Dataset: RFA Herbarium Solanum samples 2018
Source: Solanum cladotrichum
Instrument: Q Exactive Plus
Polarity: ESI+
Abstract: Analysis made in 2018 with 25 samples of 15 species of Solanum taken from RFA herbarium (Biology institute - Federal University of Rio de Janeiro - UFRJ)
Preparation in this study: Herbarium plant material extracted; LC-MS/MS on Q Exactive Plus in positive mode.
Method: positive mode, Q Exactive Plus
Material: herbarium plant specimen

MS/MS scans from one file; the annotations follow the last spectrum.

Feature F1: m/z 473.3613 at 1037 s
81.070, 10 <C6H9+>; 93.070, 10 <C7H9+>; 95.086, 25 <C7H11+>; 97.065, 9 <C6H9O+>; 107.086, 12 <C8H11+>; 109.101, 17 <C8H13+>; 119.085, 11 <C9H11+>; 121.101, 21 <C9H13+>; 123.116, 10 <C9H15+>; 133.101, 12 <C10H13+>; 135.117, 15 <C10H15+>; 137.132, 12 <C10H17+>; 139.111, 16 <C9H15O+>; 149.133, 9 <C11H17+>; 175.148, 19 <C13H19+>; 177.164, 8 <C13H21+>; 193.159, 9 <C13H21O+>; 201.164, 8 <C15H21+>; 215.179, 9 <C16H23+>; 219.174, 8 <C15H23O+>; 223.169, 7 <C14H23O2+>; 233.190, 33 <C16H25O+>; 235.170, 8 <C15H23O2+>; 245.190, 8 <C17H25O+>; 437.340, 22 <C30H45O2+>; 439.355, 19; 455.351, 37 <C30H47O3+>; 473.363, 100 <C30H49O4+ precursor>
Feature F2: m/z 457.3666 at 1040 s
81.070, 6 <C6H9+>; 95.086, 11 <C7H11+>; 107.086, 5 <C8H11+>; 109.101, 13 <C8H13+>; 119.086, 4 <C9H11+>; 121.101, 8 <C9H13+>; 123.117, 7 <C9H15+>; 133.101, 4 <C10H13+>; 135.117, 7 <C10H15+>; 137.132, 3 <C10H17+>; 139.112, 7 <C9H15O+>; 147.117, 4 <C11H15+>; 149.133, 7 <C11H17+>; 161.132, 4 <C12H17+>; 175.149, 5 <C13H19+>; 177.163, 11 <C13H21+>; 187.097, 3; 191.180, 4 <C14H23+>; 201.164, 6 <C15H21+>; 203.179, 4 <C15H23+>; 205.159, 3 <C14H21O+>; 217.158, 5 <C15H21O+>; 219.175, 5 <C15H23O+>; 231.174, 5 <C16H23O+>; 233.190, 5 <C16H25O+>; 421.347, 20; 439.357, 49 <C30H47O2+>; 457.368, 100 <C30H49O3+ precursor>
Feature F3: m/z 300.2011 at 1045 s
89.060, 52 <C4H9O2+ (*CCOCCO)>; 130.086, 2; 133.086, 40 <C6H13O3+ (*CCOCCOCCO)>; 177.112, 12; 195.122, 3; 239.149, 2; 283.174, 100 <C12H27O7+>; 300.199, 2 <C12H30NO7+ precursor>
Feature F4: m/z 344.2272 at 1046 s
89.060, 49 <C4H9O2+ (*CCOCCO)>; 130.086, 2; 133.086, 40 <C6H13O3+ (*CCOCCOCCO)>; 177.112, 11 <C8H17O4+ (*CCOCCOCCOCCO)>; 221.137, 2; 239.148, 2; 327.200, 100 <C14H31O8+>; 344.226, 9 <C14H34NO8+ precursor>
Feature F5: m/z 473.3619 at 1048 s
81.070, 6 <C6H9+>; 95.086, 15 <C7H11+>; 107.085, 8 <C8H11+>; 109.101, 16 <C8H13+>; 121.101, 14 <C9H13+>; 123.117, 6 <C9H15+>; 133.101, 8 <C10H13+>; 135.117, 8 <C10H15+>; 137.132, 7 <C10H17+>; 147.117, 6 <C11H15+>; 149.133, 7 <C11H17+>; 175.148, 12 <C13H19+>; 177.054, 17 <C10H9O3+>; 177.163, 16 <C13H21+>; 189.163, 12 <C14H21+>; 191.143, 6 <C13H19O+>; 193.159, 6 <C13H21O+>; 201.163, 15 <C15H21+>; 209.153, 10 <C13H21O2+>; 219.174, 6 <C15H23O+>; 233.190, 32 <C16H25O+>; 299.234, 7; 413.340, 9 <C28H45O2+>; 419.329, 10; 427.355, 21; 437.341, 43 <C30H45O2+>; 455.351, 100 <C30H47O3+>; 473.364, 86 <C30H49O4+ precursor>
Feature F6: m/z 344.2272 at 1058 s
89.060, 57 <C4H9O2+ (*CCOCCO)>; 116.071, 4; 133.086, 45 <C6H13O3+ (*CCOCCOCCO)>; 177.112, 10 <C8H17O4+ (*CCOCCOCCOCCO)>; 283.174, 2; 327.200, 100 <C14H31O8+>; 344.224, 8 <C14H34NO8+ precursor>
Feature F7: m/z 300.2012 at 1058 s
89.060, 58 <C4H9O2+ (*CCOCCO)>; 130.086, 2; 133.086, 43 <C6H13O3+ (*CCOCCOCCO)>; 177.112, 15; 195.122, 2; 239.148, 2; 283.174, 100 <C12H27O7+>
Feature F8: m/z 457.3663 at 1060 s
69.070, 5 <C5H9+>; 81.071, 5 <C6H9+>; 93.070, 4 <C7H9+>; 95.086, 8 <C7H11+>; 107.086, 6 <C8H11+>; 109.101, 10 <C8H13+>; 121.101, 8 <C9H13+>; 123.117, 3 <C9H15+>; 133.101, 5 <C10H13+>; 135.117, 7 <C10H15+>; 139.112, 5 <C9H15O+>; 149.133, 7 <C11H17+>; 159.117, 6 <C12H15+>; 161.132, 4 <C12H17+>; 163.148, 3 <C12H19+>; 173.132, 3 <C13H17+>; 175.149, 5 <C13H19+>; 177.164, 8 <C13H21+>; 187.149, 3; 201.164, 9; 203.180, 5; 219.175, 10 <C15H23O+>; 221.189, 15 <C15H25O+>; 233.189, 32 <C16H25O+>; 249.185, 4; 421.345, 12 <C30H45O+>; 439.358, 34 <C30H47O2+>; 457.369, 100 <C30H49O3+ precursor>
Feature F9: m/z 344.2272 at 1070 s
88.076, 3; 89.060, 58 <C4H9O2+ (*CCOCCO)>; 106.086, 9; 133.086, 46 <C6H13O3+ (*CCOCCOCCO)>; 177.112, 12 <C8H17O4+ (*CCOCCOCCOCCO)>; 239.149, 2; 283.174, 2; 327.200, 100 <C14H31O8+>; 344.229, 9 <C14H34NO8+ precursor>
Feature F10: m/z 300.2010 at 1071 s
89.060, 50 <C4H9O2+ (*CCOCCO)>; 133.086, 42 <C6H13O3+ (*CCOCCOCCO)>; 177.112, 14; 195.122, 3; 239.149, 3; 283.174, 100 <C12H27O7+>; 300.201, 3 <C12H30NO7+ precursor>
Feature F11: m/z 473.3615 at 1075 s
57.070, 11 <C4H9+>; 81.070, 13 <C6H9+>; 95.086, 29 <C7H11+>; 107.085, 14 <C8H11+>; 109.101, 15 <C8H13+>; 116.053, 28; 121.101, 17 <C9H13+>; 137.096, 14 <C9H13O+>; 139.111, 52 <C9H15O+>; 172.115, 59; 175.147, 18 <C13H19+>; 177.163, 100 <C13H21+>; 195.174, 12 <C13H23O+>; 205.159, 13 <C14H21O+>; 213.163, 17 <C16H21+>; 219.173, 15 <C15H23O+>; 223.169, 29 <C14H23O2+>; 229.195, 12 <C17H25+>; 231.174, 21 <C16H23O+>; 235.168, 14; 249.184, 15 <C16H25O2+>; 281.226, 18 <C21H29+>; 299.236, 22 <C21H31O+>; 325.252, 15 <C23H33O+>; 419.329, 49 <C30H43O+>; 437.341, 95 <C30H45O2+>; 455.351, 65 <C30H47O3+>; 473.362, 77 <C30H49O4+ precursor>
Feature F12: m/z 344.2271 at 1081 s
89.060, 55 <C4H9O2+ (*CCOCCO)>; 133.086, 47 <C6H13O3+ (*CCOCCOCCO)>; 177.112, 11 <C8H17O4+ (*CCOCCOCCOCCO)>; 221.138, 2; 239.149, 2; 283.175, 3; 327.200, 100 <C14H31O8+>; 344.226, 8 <C14H34NO8+ precursor>
Feature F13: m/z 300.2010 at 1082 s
89.060, 61 <C4H9O2+ (*CCOCCO)>; 133.086, 48 <C6H13O3+ (*CCOCCOCCO)>; 177.112, 15; 195.122, 3; 239.148, 2; 283.174, 100 <C12H27O7+>
Feature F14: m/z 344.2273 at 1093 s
86.060, 3; 89.060, 55 <C4H9O2+ (*CCOCCO)>; 133.086, 45 <C6H13O3+ (*CCOCCOCCO)>; 177.112, 12 <C8H17O4+ (*CCOCCOCCOCCO)>; 221.138, 3; 239.149, 2; 283.175, 2; 327.200, 100 <C14H31O8+>; 344.228, 8 <C14H34NO8+ precursor>
Feature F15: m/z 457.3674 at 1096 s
69.070, 8 <C5H9+>; 93.070, 11 <C7H9+>; 95.086, 18 <C7H11+>; 107.085, 7 <C8H11+>; 109.101, 14 <C8H13+>; 119.085, 7 <C9H11+>; 121.101, 15 <C9H13+>; 123.117, 13 <C9H15+>; 139.111, 27 <C9H15O+>; 149.132, 8 <C11H17+>; 161.132, 7 <C12H17+>; 175.148, 10 <C13H19+>; 177.163, 36 <C13H21+>; 179.179, 10; 189.163, 11 <C14H21+>; 201.163, 9 <C15H21+>; 203.127, 8; 207.174, 7 <C14H23O+>; 215.179, 12 <C16H23+>; 219.174, 22; 223.168, 13; 231.174, 11 <C16H23O+>; 233.189, 10; 249.184, 17 <C16H25O2+>; 403.336, 12; 421.345, 52 <C30H45O+>; 439.356, 100 <C30H47O2+>; 457.367, 63 <C30H49O3+ precursor>
Feature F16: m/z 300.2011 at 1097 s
62.060, 2; 89.060, 54 <C4H9O2+ (*CCOCCO)>; 133.086, 40 <C6H13O3+ (*CCOCCOCCO)>; 177.112, 15; 195.123, 3; 239.148, 2; 283.174, 100 <C12H27O7+>; 300.201, 2 <C12H30NO7+ precursor>
Feature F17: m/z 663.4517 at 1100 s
57.070, 3; 383.140, 4 <C22H24O4P+>; 439.202, 28 <C26H32O4P+>; 495.265, 100 <C30H40O4P+>; 551.327, 32 <C34H48O4P+>; 607.389, 44 <C38H56O4P+>; 663.452, 70 <C42H64O4P+ precursor>
Feature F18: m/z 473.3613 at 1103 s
81.070, 7 <C6H9+>; 95.086, 11 <C7H11+>; 107.086, 11 <C8H11+>; 109.101, 15 <C8H13+>; 119.086, 6 <C9H11+>; 121.101, 11 <C9H13+>; 123.117, 7 <C9H15+>; 135.117, 7 <C10H15+>; 147.117, 6 <C11H15+>; 161.133, 9 <C12H17+>; 173.133, 7 <C13H17+>; 175.148, 8 <C13H19+>; 177.163, 64 <C13H21+>; 195.175, 7 <C13H23O+>; 213.164, 7 <C16H21+>; 215.180, 7 <C16H23+>; 223.169, 20 <C14H23O2+>; 225.148, 5 <C13H21O3+>; 229.195, 7 <C17H25+>; 231.212, 7; 233.190, 6 <C16H25O+>; 235.170, 5 <C15H23O2+>; 283.241, 17 <C21H31+>; 301.253, 6; 419.332, 8; 437.341, 27 <C30H45O2+>; 455.351, 55 <C30H47O3+>; 473.364, 100 <C30H49O4+ precursor>
Feature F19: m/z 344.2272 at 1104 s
89.060, 54 <C4H9O2+ (*CCOCCO)>; 133.086, 45 <C6H13O3+ (*CCOCCOCCO)>; 177.112, 12 <C8H17O4+ (*CCOCCOCCOCCO)>; 221.137, 2; 239.149, 2; 283.174, 2; 327.200, 100 <C14H31O8+>; 344.228, 8 <C14H34NO8+ precursor>
Feature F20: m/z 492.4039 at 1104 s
81.070, 2; 95.086, 7 <C7H11+>; 107.086, 3; 109.101, 5 <C8H13+>; 121.101, 5 <C9H13+>; 139.111, 5 <C9H15O+>; 147.117, 3; 149.132, 3; 159.117, 2; 163.148, 2; 175.147, 5 <C13H19+>; 177.163, 28 <C13H21+>; 187.148, 4; 189.164, 5 <C14H21+>; 195.174, 4; 201.163, 17 <C15H21+>; 203.179, 2; 215.179, 7 <C16H23+>; 219.174, 3; 223.168, 7 <C14H23O2+>; 233.190, 5 <C16H25O+>; 283.242, 3; 403.333, 3; 421.345, 23 <C30H45O+>; 439.356, 100 <C30H47O2+>; 457.367, 27 <C30H49O3+>; 475.377, 31 <C30H51O4+>; 492.403, 18 <C30H54NO4+ precursor>
Feature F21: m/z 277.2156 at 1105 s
67.055, 6 <C5H7+>; 69.070, 4 <C5H9+>; 71.086, 10 <C5H11+>; 79.055, 6 <C6H7+>; 81.070, 13 <C6H9+>; 83.086, 4 <C6H11+>; 91.054, 3 <C7H7+>; 93.070, 16 <C7H9+>; 95.086, 11 <C7H11+>; 99.081, 10 <C6H11O+>; 105.070, 3 <C8H9+>; 107.086, 15 <C8H11+>; 109.101, 4 <C8H13+>; 119.085, 3 <C9H11+>; 121.101, 21 <C9H13+>; 133.101, 4 <C10H13+>; 135.117, 27 <C10H15+>; 147.117, 3 <C11H15+>; 149.132, 12 <C11H17+>; 151.111, 5 <C10H15O+>; 161.132, 5 <C12H17+>; 163.111, 3 <C11H15O+>; 163.148, 3 <C12H19+>; 179.142, 21 <C12H19O+>; 221.153, 3 <C14H21O2+>; 235.168, 3 <C15H23O2+>; 259.205, 5 <C18H27O+>; 277.215, 100 <C18H29O2+ precursor>
Feature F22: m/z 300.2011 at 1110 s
89.060, 63 <C4H9O2+ (*CCOCCO)>; 133.086, 48 <C6H13O3+ (*CCOCCOCCO)>; 177.112, 16; 195.122, 3; 239.149, 3; 283.174, 100 <C12H27O7+>

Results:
F1 (473.3613): The ion is C30H49O4+. Confidence 1.00.
F2 (457.3666): The ion is C30H49O3+.
F3 (300.2011): Best structure, with high confidence: Hexaethylene glycol, OCCOCCOCCOCCOCCOCCO (C12H26O7, [M+NH4]+). Likely class: Organooxygen compounds.
Structure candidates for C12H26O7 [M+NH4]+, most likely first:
- Hexaethylene glycol, OCCOCCOCCOCCOCCOCCO (0.94)
- not listed (0.06)
F4 (344.2272): Best structure, with high confidence: heptaethylene glycol, OCCOCCOCCOCCOCCOCCOCCO (C14H30O8, [M+NH4]+). Likely class: Organooxygen compounds.
Structure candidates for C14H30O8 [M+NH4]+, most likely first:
- heptaethylene glycol, OCCOCCOCCOCCOCCOCCOCCO (0.94)
- not listed (0.06)
F5 (473.3619): The ion is C30H49O4+. Confidence 0.99.
F6 (344.2272): Best structure, with high confidence: heptaethylene glycol, OCCOCCOCCOCCOCCOCCOCCO (C14H30O8, [M+NH4]+). Likely class: Organooxygen compounds.
Structure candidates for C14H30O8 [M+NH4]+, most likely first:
- heptaethylene glycol, OCCOCCOCCOCCOCCOCCOCCO (0.94)
- not listed (0.06)
F7 (300.2012): Best structure, with high confidence: Hexaethylene glycol, OCCOCCOCCOCCOCCOCCO (C12H26O7, [M+NH4]+). Likely class: Organooxygen compounds. Confidence 0.94.
Structure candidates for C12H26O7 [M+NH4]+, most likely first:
- Hexaethylene glycol, OCCOCCOCCOCCOCCOCCO (0.94)
- not listed (0.06)
F8 (457.3663): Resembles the [M+H-2H2O]+ spectrum of Protopanaxatriol (CC(C)=CCCC(C)(O)C1CCC2(C)C1C(O)CC1C3(C)CCC(O)C(C)(C)C3C(O)CC12C, m/z 441.3727); the precursor differs by +O. That gives C30H49O3+. The link is tentative.
F9 (344.2272): Best structure, with high confidence: heptaethylene glycol, OCCOCCOCCOCCOCCOCCOCCO (C14H30O8, [M+NH4]+). Likely class: Organooxygen compounds. Confidence 0.94.
Structure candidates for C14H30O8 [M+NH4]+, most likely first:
- heptaethylene glycol, OCCOCCOCCOCCOCCOCCOCCO (0.94)
- not listed (0.06)
F10 (300.2010): Best structure, with high confidence: Hexaethylene glycol, OCCOCCOCCOCCOCCOCCO (C12H26O7, [M+NH4]+). Likely class: Organooxygen compounds. Confidence 0.94.
Structure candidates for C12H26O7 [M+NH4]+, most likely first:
- Hexaethylene glycol, OCCOCCOCCOCCOCCOCCO (0.94)
- not listed (0.06)
F11 (473.3615): The ion is C30H49O4+. Likely class: Prenol lipids. Confidence 0.99.
F12 (344.2271): Best structure, with high confidence: heptaethylene glycol, OCCOCCOCCOCCOCCOCCOCCO (C14H30O8, [M+NH4]+).
Structure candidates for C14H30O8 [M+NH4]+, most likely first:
- heptaethylene glycol, OCCOCCOCCOCCOCCOCCOCCO (0.95)
- not listed (0.05)
F13 (300.2010): Best structure, with high confidence: Hexaethylene glycol, OCCOCCOCCOCCOCCOCCO (C12H26O7, [M+NH4]+). Likely class: Organooxygen compounds. Confidence 0.94.
Structure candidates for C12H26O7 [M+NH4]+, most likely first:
- Hexaethylene glycol, OCCOCCOCCOCCOCCOCCO (0.94)
- not listed (0.06)
F14 (344.2273): Best structure, with high confidence: heptaethylene glycol, OCCOCCOCCOCCOCCOCCOCCO (C14H30O8, [M+NH4]+). Likely class: Organooxygen compounds.
Structure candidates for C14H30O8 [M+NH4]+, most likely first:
- heptaethylene glycol, OCCOCCOCCOCCOCCOCCOCCO (0.94)
- not listed (0.06)
F15 (457.3674): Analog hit: Panaxadiol | CC1(C)CCCC(C)(C2CCC3(C)C2C(O)CC2C4(C)CCC(O)C(C)(C)C4CCC23C)O1 | [M+H-H2O]+ | delta +13.9793 | +O -H2. Ion formula C30H49O3+. The formula is firmer than the structure.
F16 (300.2011): Best structure, with high confidence: Hexaethylene glycol, OCCOCCOCCOCCOCCOCCO (C12H26O7, [M+NH4]+). Likely class: Organooxygen compounds.
Structure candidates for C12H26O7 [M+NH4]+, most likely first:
- Hexaethylene glycol, OCCOCCOCCOCCOCCOCCO (0.94)
- not listed (0.06)
F17 (663.4517): Tris(2,4-di-tert-butylphenyl)phosphate, C42H63O4P, [M+H]+, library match (level 2). SMILES CC(C)(C)c1ccc(OP(=O)(Oc2ccc(C(C)(C)C)cc2C(C)(C)C)Oc2ccc(C(C)(C)C)cc2C(C)(C)C)c(C(C)(C)C)c1 No standard was run, so an isomer is possible. Class: Organic acids and derivatives / Organic phosphoric acids and derivatives.
F18 (473.3613): The ion is C30H49O4+. Likely class: Prenol lipids.
F19 (344.2272): Best structure, with high confidence: heptaethylene glycol, OCCOCCOCCOCCOCCOCCOCCO (C14H30O8, [M+NH4]+). Likely class: Organooxygen compounds.
Structure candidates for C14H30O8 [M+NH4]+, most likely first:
- heptaethylene glycol, OCCOCCOCCOCCOCCOCCOCCO (0.95)
- not listed (0.05)
F20 (492.4039): The ion is C30H54NO4+. Confidence 1.00.
F21 (277.2156): The ion is C18H29O2+.
F22 (300.2011): Best structure, with high confidence: Hexaethylene glycol, OCCOCCOCCOCCOCCOCCO (C12H26O7, [M+NH4]+). Likely class: Organooxygen compounds.
Structure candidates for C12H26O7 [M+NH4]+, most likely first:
- Hexaethylene glycol, OCCOCCOCCOCCOCCOCCO (0.94)
- not listed (0.06)
